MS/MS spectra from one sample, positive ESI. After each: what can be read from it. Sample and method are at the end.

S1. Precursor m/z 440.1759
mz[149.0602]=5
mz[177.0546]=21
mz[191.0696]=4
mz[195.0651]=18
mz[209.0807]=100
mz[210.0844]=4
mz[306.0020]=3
Likely formula C17H26O12 ([M+NH4]+, ion C17H30NO12+). Class: Prenol lipids. Another ion of the same compound would help confirm this. It comes off at 2.8 min.
Peak formulas, by exact mass: 209.0807 C11H13O4+ | 195.0651 C10H11O4+ | 191.0696 C11H11O3+ | 177.0546 C10H9O3+ | 149.0602 C9H9O2+

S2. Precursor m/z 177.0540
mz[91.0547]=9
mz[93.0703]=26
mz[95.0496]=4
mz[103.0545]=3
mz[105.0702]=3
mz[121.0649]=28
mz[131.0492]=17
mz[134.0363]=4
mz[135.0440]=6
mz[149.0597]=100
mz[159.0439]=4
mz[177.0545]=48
Composition C10H9O3+; not identified further. Class: Benzofurans. It comes off at 2.8 min.
Peak formulas, by exact mass: 177.0545 C10H9O3+ (precursor) | 159.0439 C10H7O2+ loss of H2O | 149.0597 C9H9O2+ loss of CO | 135.0440 C8H7O2+ loss of C2H2O | 131.0492 C9H7O+ loss of CH2O2 | 121.0649 C8H9O+ loss of C2O2 | 95.0496 C6H7O+ loss of C4H2O2 | 93.0703 C7H9+ loss of C3O3 | 91.0547 C7H7+ loss of C3H2O3

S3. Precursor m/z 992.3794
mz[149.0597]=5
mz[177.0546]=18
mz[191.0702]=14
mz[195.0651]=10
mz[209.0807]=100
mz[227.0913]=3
Not annotated. It comes off at 2.9 min.

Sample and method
Sample origin: Stachytarpheta cayennensis
Acquired on: Q Exactive
Sample: method: C18 reverse phase, positive mode, Q Exactive; material: plant; latitude and longitude as deposited: 21.64 N, 158.06 W; extract: methanol-water (4:1)
Title: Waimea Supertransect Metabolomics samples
